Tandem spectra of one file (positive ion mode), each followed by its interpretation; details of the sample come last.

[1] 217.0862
217.0862   100 [C13H13O3+ precursor] | 199.0754   29 [C13H11O2+ loss of H2O] | 111.1172   26 | 69.0706   12 [C5H9+] | 173.0810   10 | 171.0805   10 [C12H11O+ loss of CH2O2] | 189.0911   10 [C12H13O2+ loss of CO] | 155.0704   8 | 143.0856   7 [C11H11+ loss of C2H2O3] | 129.0701   6 [C10H9+ loss of C3H4O3] | 107.0496   6 [C7H7O+] | 135.0442   6 [C8H7O2+ loss of C5H6O] | 175.0755   5 [C11H11O2+ loss of C2H2O] | 111.0444   5 [C6H7O2+]
Assignment: The ion is C13H13O3+. RT 31.5 min.

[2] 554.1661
519.1284   100 [C28H23O10+ loss of H2O + NH3] | 501.1178   84 [C28H21O9+ loss of 2 H2O + NH3] | 381.0966   52 [C21H17O7+] | 243.0651   48 [C14H11O4+] | 473.1229   42 [C27H21O8+ loss of CH7NO3] | 353.1018   40 [C20H17O6+] | 537.1390   37 [C28H25O11+ loss of NH3] | 491.1335   32 [C27H23O9+ loss of CH5NO2] | 259.0599   24 [C14H11O5+] | 277.0706   21 [C14H13O6+] | 399.1067   20 | 507.1284   17 [C27H23O10+ loss of CH5NO] | 141.0546   17 [C7H9O3+] | 363.0860   16 [C21H15O6+]
Assignment: C28H28NO11+; most likely C28H24O11 as [M+NH4]+. No structure assigned. RT 31.6 min.

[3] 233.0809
123.0443   100 [C7H7O2+] | 233.0808   70 [C13H13O4+ precursor] | 177.0911   44 [C11H13O2+ loss of C2O2] | 111.0444   41 [C6H7O2+] | 205.0860   39 [C12H13O3+ loss of CO] | 187.0754   25 [C12H11O2+ loss of CH2O2] | 159.0805   17 [C11H11O+ loss of C2H2O3] | 95.0497   13 [C6H7O+] | 215.0703   13 [C13H11O3+ loss of H2O] | 124.0521   9 | 141.0547   7 [C7H9O3+ loss of C6H4O] | 151.0390   5 [C8H7O3+ loss of C5H6O] | 168.0257   5 | 83.0498   4 [C5H7O+]
Assignment: C13H13O4+; most likely C13H12O4 as [M+H]+. No structure assigned. RT 31.6 min.

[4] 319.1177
181.0859   100 [C10H13O3+] | 301.1069   47 [C17H17O5+ loss of H2O] | 283.0963   24 [C17H15O4+ loss of 2 H2O] | 135.0805   17 [C9H11O+] | 273.1120   14 [C16H17O4+ loss of CH2O2] | 243.0651   8 [C14H11O4+ loss of C3H8O2] | 153.0910   8 [C9H13O2+] | 319.1176   7 [C17H19O6+ precursor] | 125.0599   6 [C7H9O2+] | 255.1013   6 [C16H15O3+ loss of CH2O2 + H2O] | 139.0390   6 [C7H7O3+] | 163.0753   5 [C10H11O2+] | 151.0754   5 [C9H11O2+] | 244.0730   5
Assignment: C17H19O6+; most likely C17H18O6 as [M+H]+. No structure assigned. RT 31.6 min.
Candidates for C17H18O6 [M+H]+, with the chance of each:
- Versispiroketal A, CC1=CC(=O)C2(O)CC(C)(O)C1C21Oc2cc(C)cc(O)c2O1 41%
- none of these 59%

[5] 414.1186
397.0917   100 [C21H17O8+ loss of NH3] | 323.0912   69 [C19H15O5+ loss of C2H5NO3] | 351.0862   38 [C20H15O6+ loss of CH5NO2] | 379.0811   36 [C21H15O7+ loss of H2O + NH3] | 369.0968   33 [C20H17O7+ loss of CH3NO] | 287.0549   20 [C15H11O6+] | 109.0288   12 [C6H5O2+] | 259.0601   10 [C14H11O5+] | 395.0761   8 | 341.1019   8 [C19H17O6+ loss of C2H3NO2] | 260.0679   7 | 231.0651   6 [C13H11O4+] | 367.0814   6 [C20H15O7+ loss of CH5NO] | 398.0952   5
Assignment: C21H20NO8+; most likely C21H16O8 as [M+NH4]+. No structure assigned. RT 31.7 min.
Candidates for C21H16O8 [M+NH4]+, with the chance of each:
- CC1=CC(=O)C2(O)C(=O)C3=C(O)C(=O)C4=C(Oc5cc(C)cc(O)c5O4)C3(C)C12 23%
- CC1=CC(=O)C2(O)C(=O)C3=C(O)C(=O)C4=C(Oc5c(O)cc(C)cc5O4)C3(C)C12 16%
- none of these 61%

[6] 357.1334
179.0703   100 [C10H11O3+] | 249.1848   13 | 329.1019   6 [C18H17O6+ loss of C2H4] | 334.0133   5 | 177.0911   3 | 316.0027   3 | 180.0737   3 | 250.1883   3 | 339.1223   2 | 161.0961   2
Assignment: The ion is C20H21O6+. RT 31.7 min.

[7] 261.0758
123.0443   100 [C7H7O2+] | 139.0390   36 [C7H7O3+] | 215.0702   35 [C13H11O3+ loss of CH2O2] | 233.0808   33 [C13H13O4+ loss of CO] | 243.0651   28 [C14H11O4+ loss of H2O] | 261.0757   28 [C14H13O5+ precursor] | 217.0859   26 [C13H13O3+ loss of CO2] | 199.0753   14 [C13H11O2+ loss of CH2O3] | 187.0753   12 [C12H11O2+ loss of C2H2O3] | 111.0444   11 [C6H7O2+] | 205.0859   10 [C12H13O3+ loss of C2O2] | 177.0910   10 [C11H13O2+ loss of C3O3] | 95.0496   9 [C6H7O+] | 151.0390   7 [C8H7O3+]
Assignment: The ion is C14H13O5+. RT 31.8 min.

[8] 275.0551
275.0549   100 [C14H11O6+ precursor] | 229.0496   81 [C13H9O4+ loss of CH2O2] | 247.0601   22 [C13H11O5+ loss of CO] | 201.0546   7 [C12H9O3+ loss of C2H2O3] | 230.0529   3
Assignment: C14H11O6+; most likely C14H10O6 as [M+H]+. No structure assigned. RT 31.8 min.

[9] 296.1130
261.0757   100 [C14H13O5+ loss of H2O + NH3] | 141.0546   40 [C7H9O3+] | 123.0442   39 [C7H7O2+] | 233.0807   26 [C13H13O4+ loss of CH5NO2] | 139.0390   26 [C7H7O3+] | 217.0859   20 [C13H13O3+ loss of CH5NO3] | 279.0862   14 [C14H15O6+ loss of NH3] | 97.0652   6 [C6H9O+] | 199.0754   6 [C13H11O2+ loss of CH7NO4] | 262.0790   5 | 215.0702   5 [C13H11O3+ loss of CH7NO3] | 243.0651   5 [C14H11O4+ loss of 2 H2O + NH3] | 111.0444   3 | 177.0910   3
Assignment: The ion is C14H18NO6+. RT 31.8 min.

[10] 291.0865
273.0757   100 [C15H13O5+ loss of H2O] | 291.0863   31 [C15H15O6+ precursor] | 249.0758   26 [C13H13O5+ loss of C2H2O] | 229.0497   19 [C13H9O4+ loss of C2H6O2] | 275.0550   19 [C14H11O6+ loss of CH4] | 245.0446   11 [C13H9O5+ loss of C2H6O] | 201.0547   9 [C12H9O3+ loss of C3H6O3] | 251.0551   8 [C12H11O6+ loss of C3H4] | 273.0401   7 | 207.0653   5 [C11H11O4+ loss of C4H4O2] | 247.0603   5 [C13H11O5+ loss of C2H4O] | 231.0653   4 [C13H11O4+ loss of C2H4O2] | 274.0791   4 | 217.0496   3
Assignment: C15H15O6+; most likely C15H14O6 as [M+H]+. No structure assigned. RT 31.9 min.

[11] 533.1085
515.0974   100 [C28H19O10+ loss of H2O] | 533.1075   46 [C28H21O11+ precursor] | 459.1075   33 [C26H19O8+ loss of C2H2O3] | 487.1024   29 [C27H19O9+ loss of CH2O2] | 409.0555   26 [C21H13O9+] | 245.0445   11 [C13H9O5+] | 516.1011   10 | 410.0624   7 | 287.0550   7 [C15H11O6+] | 395.0764   6 [C21H15O8+] | 382.0680   6 | 378.0738   5 | 381.0606   4 [C20H13O8+] | 451.0112   4
Assignment: C28H21O11+; most likely C28H20O11 as [M+H]+. No structure assigned. RT 31.9 min.

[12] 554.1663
519.1286   100 [C28H23O10+ loss of H2O + NH3] | 501.1179   81 [C28H21O9+ loss of 2 H2O + NH3] | 381.0967   46 [C21H17O7+] | 243.0652   46 [C14H11O4+] | 473.1230   38 [C27H21O8+ loss of CH7NO3] | 353.1018   35 [C20H17O6+] | 537.1391   33 [C28H25O11+ loss of NH3] | 491.1338   25 [C27H23O9+ loss of CH5NO2] | 259.0600   17 [C14H11O5+] | 191.0704   15 [C11H11O3+] | 277.0707   15 [C14H13O6+] | 363.0865   12 [C21H15O6+] | 337.1067   12 [C20H17O5+] | 399.1066   11
Assignment: C28H28NO11+; most likely C28H24O11 as [M+NH4]+. No structure assigned. RT 31.9 min.

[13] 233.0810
123.0443   100 [C7H7O2+] | 233.0807   76 [C13H13O4+ precursor] | 111.0444   46 [C6H7O2+] | 177.0911   44 [C11H13O2+ loss of C2O2] | 205.0860   38 [C12H13O3+ loss of CO] | 187.0754   27 [C12H11O2+ loss of CH2O2] | 124.0520   23 [C7H8O2+•] | 159.0804   19 [C11H11O+ loss of C2H2O3] | 95.0496   13 [C6H7O+] | 215.0703   12 [C13H11O3+ loss of H2O] | 214.0149   9 | 178.0387   8 | 141.0546   7 [C7H9O3+ loss of C6H4O] | 191.1066   6
Assignment: C13H13O4+; most likely C13H12O4 as [M+H]+. No structure assigned. RT 31.9 min.

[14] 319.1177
181.0859   100 [C10H13O3+] | 135.0805   64 [C9H11O+] | 301.1069   47 [C17H17O5+ loss of H2O] | 283.0964   27 [C17H15O4+ loss of 2 H2O] | 273.1120   23 [C16H17O4+ loss of CH2O2] | 151.0754   15 [C9H11O2+] | 244.0729   12 [C14H12O4+•] | 123.0807   10 [C8H11O+] | 163.0754   10 [C10H11O2+] | 243.0652   10 [C14H11O4+ loss of C3H8O2] | 191.0339   9 [C10H7O4+] | 255.1014   8 [C16H15O3+ loss of CH2O2 + H2O] | 139.0390   8 [C7H7O3+] | 151.0390   8 [C8H7O3+]
Assignment: C17H19O6+; most likely C17H18O6 as [M+H]+. No structure assigned. RT 31.9 min.
Candidates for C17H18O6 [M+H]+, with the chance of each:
- Versispiroketal A, CC1=CC(=O)C2(O)CC(C)(O)C1C21Oc2cc(C)cc(O)c2O1 18%
- none of these 82%

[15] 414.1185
397.0917   100 [C21H17O8+ loss of NH3] | 323.0913   71 [C19H15O5+ loss of C2H5NO3] | 351.0862   43 [C20H15O6+ loss of CH5NO2] | 369.0968   35 [C20H17O7+ loss of CH3NO] | 379.0812   34 [C21H15O7+ loss of H2O + NH3] | 395.0761   29 | 287.0549   21 [C15H11O6+] | 367.0814   17 [C20H15O7+ loss of CH5NO] | 259.0601   16 [C14H11O5+] | 245.0444   14 [C13H9O5+] | 396.0796   11 | 109.0288   11 [C6H5O2+] | 349.0707   10 [C20H13O6+ loss of CH7NO2] | 341.1019   9 [C19H17O6+ loss of C2H3NO2]
Assignment: C21H20NO8+; most likely C21H16O8 as [M+NH4]+. No structure assigned. RT 32.0 min.
Candidates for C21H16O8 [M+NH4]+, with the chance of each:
- CC1=CC(=O)C2(O)C(=O)C3=C(O)C(=O)C4=C(Oc5cc(C)cc(O)c5O4)C3(C)C12 23%
- CC1=CC(=O)C2(O)C(=O)C3=C(O)C(=O)C4=C(Oc5c(O)cc(C)cc5O4)C3(C)C12 16%
- none of these 61%

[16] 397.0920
323.0914   100 [C19H15O5+ loss of C2H2O3] | 397.0921   63 [C21H17O8+ precursor] | 351.0864   48 [C20H15O6+ loss of CH2O2] | 379.0817   26 [C21H15O7+ loss of H2O] | 287.0551   21 [C15H11O6+] | 369.0970   18 [C20H17O7+ loss of CO] | 273.0394   15 [C14H9O6+] | 109.0288   14 [C6H5O2+] | 379.1155   11 | 259.0603   11 [C14H11O5+] | 341.1023   10 [C19H17O6+ loss of C2O2] | 295.0966   10 [C18H15O4+] | 231.0653   9 [C13H11O4+] | 334.0134   8
Assignment: The ion is C21H17O8+. RT 32.0 min.

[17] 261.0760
123.0443   100 [C7H7O2+] | 243.0652   48 [C14H11O4+ loss of H2O] | 215.0703   45 [C13H11O3+ loss of CH2O2] | 139.0390   35 [C7H7O3+] | 233.0809   35 [C13H13O4+ loss of CO] | 261.0758   31 [C14H13O5+ precursor] | 217.0860   26 [C13H13O3+ loss of CO2] | 199.0754   13 [C13H11O2+ loss of CH2O3] | 187.0754   12 [C12H11O2+ loss of C2H2O3] | 177.0911   11 [C11H13O2+ loss of C3O3] | 111.0444   11 [C6H7O2+] | 205.0860   11 [C12H13O3+ loss of C2O2] | 95.0497   8 [C6H7O+] | 151.0390   7 [C8H7O3+]
Assignment: The ion is C14H13O5+. RT 32.0 min.

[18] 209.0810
181.0858   100 [C10H13O3+ loss of CO] | 209.0807   56 [C11H13O4+ precursor] | 191.0703   11 [C11H11O3+ loss of H2O] | 163.0753   7 [C10H11O2+ loss of CH2O2] | 182.0893   4 | 139.0754   3 | 135.0805   2
Assignment: The ion is C11H13O4+. RT 32.0 min.

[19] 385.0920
357.0967   100 [C19H17O7+ loss of CO] | 329.1019   27 [C18H17O6+ loss of C2O2] | 385.0917   16 [C20H17O8+ precursor] | 339.0863   8 [C19H15O6+ loss of CH2O2] | 273.0757   7 [C15H13O5+] | 287.0914   5 [C16H15O5+ loss of C4H2O3] | 358.1002   4 | 311.0912   3 | 297.0755   3 | 315.0865   3
Assignment: The ion is C20H17O8+. RT 32.1 min.

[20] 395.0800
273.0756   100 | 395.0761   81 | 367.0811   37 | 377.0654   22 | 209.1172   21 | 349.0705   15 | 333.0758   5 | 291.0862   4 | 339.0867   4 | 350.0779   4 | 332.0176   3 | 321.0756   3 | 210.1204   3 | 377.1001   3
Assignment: Unknown. RT 32.1 min.

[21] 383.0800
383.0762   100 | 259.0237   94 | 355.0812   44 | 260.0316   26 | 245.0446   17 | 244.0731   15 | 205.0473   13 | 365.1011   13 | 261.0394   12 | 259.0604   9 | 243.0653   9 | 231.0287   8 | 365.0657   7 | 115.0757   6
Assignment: Not annotated. RT 32.1 min.

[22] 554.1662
519.1288   100 [C28H23O10+ loss of H2O + NH3] | 501.1181   83 [C28H21O9+ loss of 2 H2O + NH3] | 381.0968   40 [C21H17O7+] | 243.0653   39 [C14H11O4+] | 473.1233   34 [C27H21O8+ loss of CH7NO3] | 353.1020   33 [C20H17O6+] | 537.1392   30 [C28H25O11+ loss of NH3] | 491.1338   26 [C27H23O9+ loss of CH5NO2] | 191.0703   13 [C11H11O3+] | 259.0601   12 [C14H11O5+] | 363.0865   12 [C21H15O6+] | 337.1071   11 [C20H17O5+] | 445.1282   11 [C26H21O7+] | 483.1078   9 [C28H19O8+ loss of H9NO3]
Assignment: C28H28NO11+; most likely C28H24O11 as [M+NH4]+. No structure assigned. RT 32.2 min.

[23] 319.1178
181.0860   100 [C10H13O3+] | 135.0806   99 [C9H11O+] | 301.1071   49 [C17H17O5+ loss of H2O] | 273.1121   28 [C16H17O4+ loss of CH2O2] | 283.0965   27 [C17H15O4+ loss of 2 H2O] | 151.0755   21 [C9H11O2+] | 244.0731   17 [C14H12O4+•] | 163.0755   14 [C10H11O2+] | 191.0340   14 [C10H7O4+] | 181.0497   14 [C9H9O4+] | 123.0807   14 [C8H11O+] | 243.0653   12 [C14H11O4+ loss of C3H8O2] | 151.0391   10 [C8H7O3+] | 107.0860   9 [C8H11+]
Assignment: C17H19O6+; most likely C17H18O6 as [M+H]+. No structure assigned. RT 32.2 min.
Candidates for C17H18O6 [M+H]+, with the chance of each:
- Versispiroketal A, CC1=CC(=O)C2(O)CC(C)(O)C1C21Oc2cc(C)cc(O)c2O1 18%
- none of these 82%

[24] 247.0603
229.0496   100 [C13H9O4+ loss of H2O] | 247.0602   97 [C13H11O5+ precursor] | 201.0547   18 [C12H9O3+ loss of CH2O2] | 219.0653   12 [C12H11O4+ loss of CO] | 218.0894   8 | 89.0603   6 | 191.0703   5 [C11H11O3+ loss of C2O2] | 229.1435   4 | 107.0707   4 | 230.0530   4 | 85.1018   4 | 123.0444   4 | 71.0863   4 | 228.0735   3
Assignment: The ion is C13H11O5+. RT 32.3 min.

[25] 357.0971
179.0703   100 [C10H11O3+] | 357.0968   24 [C19H17O7+ precursor] | 329.1019   15 [C18H17O6+ loss of CO] | 334.0133   9 | 249.1849   8 | 339.0865   4 | 316.0028   4 | 273.0756   4 | 339.1223   4 | 287.0914   3 | 180.0737   3 | 311.0915   2 | 177.0911   2
Assignment: C19H17O7+; most likely C19H16O7 as [M+H]+. No structure assigned. RT 32.3 min.

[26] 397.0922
323.0913   100 [C19H15O5+ loss of C2H2O3] | 397.0918   91 [C21H17O8+ precursor] | 351.0863   48 [C20H15O6+ loss of CH2O2] | 273.0392   29 [C14H9O6+] | 379.0811   28 [C21H15O7+ loss of H2O] | 379.1150   24 | 287.0550   22 [C15H11O6+] | 334.0133   21 | 369.0970   18 [C20H17O7+ loss of CO] | 245.0445   18 [C13H9O5+] | 109.0288   15 [C6H5O2+] | 259.0601   13 [C14H11O5+] | 274.0470   10 | 341.1021   9 [C19H17O6+ loss of C2O2]
Assignment: The ion is C21H17O8+. RT 32.3 min.

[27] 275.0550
275.0550   100 [C14H11O6+ precursor] | 229.0496   77 [C13H9O4+ loss of CH2O2] | 247.0602   22 [C13H11O5+ loss of CO] | 201.0547   7 [C12H9O3+ loss of C2H2O3] | 230.0529   4
Assignment: The ion is C14H11O6+. RT 32.3 min.

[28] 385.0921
357.0967   100 [C19H17O7+ loss of CO] | 329.1018   27 [C18H17O6+ loss of C2O2] | 385.0917   20 [C20H17O8+ precursor] | 339.0863   8 [C19H15O6+ loss of CH2O2] | 358.1001   7 | 287.0913   6 [C16H15O5+ loss of C4H2O3] | 273.0757   6 [C15H13O5+] | 311.0913   3 | 297.0759   3 | 315.0863   2 | 269.0807   2
Assignment: The ion is C20H17O8+. RT 32.3 min.

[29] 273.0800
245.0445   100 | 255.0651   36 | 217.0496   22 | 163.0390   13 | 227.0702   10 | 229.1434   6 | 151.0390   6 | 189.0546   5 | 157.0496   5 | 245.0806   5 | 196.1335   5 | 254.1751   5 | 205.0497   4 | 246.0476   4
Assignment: Unassigned. RT 32.4 min.

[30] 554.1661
519.1288   100 [C28H23O10+ loss of H2O + NH3] | 501.1181   74 [C28H21O9+ loss of 2 H2O + NH3] | 381.0970   40 [C21H17O7+] | 353.1020   36 [C20H17O6+] | 243.0652   35 [C14H11O4+] | 473.1233   35 [C27H21O8+ loss of CH7NO3] | 537.1392   30 [C28H25O11+ loss of NH3] | 275.0551   30 [C14H11O6+] | 491.1337   26 [C27H23O9+ loss of CH5NO2] | 507.1289   20 [C27H23O10+ loss of CH5NO] | 141.0547   18 [C7H9O3+] | 277.0710   17 [C14H13O6+] | 259.0602   16 [C14H11O5+] | 217.0497   13 [C12H9O4+]
Assignment: C28H28NO11+; most likely C28H24O11 as [M+NH4]+. No structure assigned. RT 32.4 min.

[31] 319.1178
135.0805   100 [C9H11O+] | 181.0860   82 [C10H13O3+] | 301.1070   42 [C17H17O5+ loss of H2O] | 151.0754   24 [C9H11O2+] | 273.1121   23 [C16H17O4+ loss of CH2O2] | 283.0965   21 [C17H15O4+ loss of 2 H2O] | 244.0731   16 [C14H12O4+•] | 181.0496   16 [C9H9O4+] | 123.0807   14 [C8H11O+] | 163.0754   14 [C10H11O2+] | 191.0339   12 [C10H7O4+] | 243.0652   11 [C14H11O4+ loss of C3H8O2] | 151.0391   9 [C8H7O3+] | 107.0859   9 [C8H11+]
Assignment: C17H19O6+; most likely C17H18O6 as [M+H]+. No structure assigned. RT 32.5 min.
Candidates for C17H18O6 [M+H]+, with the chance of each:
- Versispiroketal A, CC1=CC(=O)C2(O)CC(C)(O)C1C21Oc2cc(C)cc(O)c2O1 18%
- none of these 82%

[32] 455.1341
179.0704   100 [C10H11O3+] | 151.0755   27 [C9H11O2+] | 437.1233   25 [C24H21O8+ loss of H2O] | 199.1330   20 | 256.1095   19 [C16H16O3+•] | 180.0738   5 | 284.1045   4 | 276.0587   4 | 275.0550   3 | 438.1270   2 | 200.1364   2
Assignment: The ion is C24H23O9+. RT 32.5 min.

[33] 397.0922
397.0919   100 [C21H17O8+ precursor] | 323.0914   65 [C19H15O5+ loss of C2H2O3] | 245.0445   51 [C13H9O5+] | 379.1150   38 | 351.0862   35 [C20H15O6+ loss of CH2O2] | 273.0394   33 [C14H9O6+] | 379.0813   28 [C21H15O7+ loss of H2O] | 334.0134   27 | 369.0970   25 [C20H17O7+ loss of CO] | 287.0549   16 [C15H11O6+] | 274.0473   10 [C14H10O6+•] | 109.0288   10 [C6H5O2+] | 259.0602   9 [C14H11O5+] | 151.0391   6 [C8H7O3+]
Assignment: C21H17O8+; most likely C21H16O8 as [M+H]+. No structure assigned. RT 32.5 min.
Candidates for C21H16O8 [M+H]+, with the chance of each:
- CC1=CC(=O)C2(O)C(=O)C3=C(O)C(=O)C4=C(Oc5cc(C)cc(O)c5O4)C3(C)C12 26%
- CC1=CC(=O)C2(O)C(=O)C3=C(O)C(=O)C4=C(Oc5c(O)cc(C)cc5O4)C3(C)C12 17%
- none of these 57%

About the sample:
Sample origin: Aspergillus nidulans
MS platform: Q Exactive
Study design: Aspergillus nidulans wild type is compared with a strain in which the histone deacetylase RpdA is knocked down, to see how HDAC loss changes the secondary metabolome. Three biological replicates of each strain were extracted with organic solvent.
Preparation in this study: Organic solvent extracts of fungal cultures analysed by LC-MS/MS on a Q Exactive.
Sample metadata: extract: organic solvent extract; genotype: rpdA knockdown; strain: FGSC A4
Title: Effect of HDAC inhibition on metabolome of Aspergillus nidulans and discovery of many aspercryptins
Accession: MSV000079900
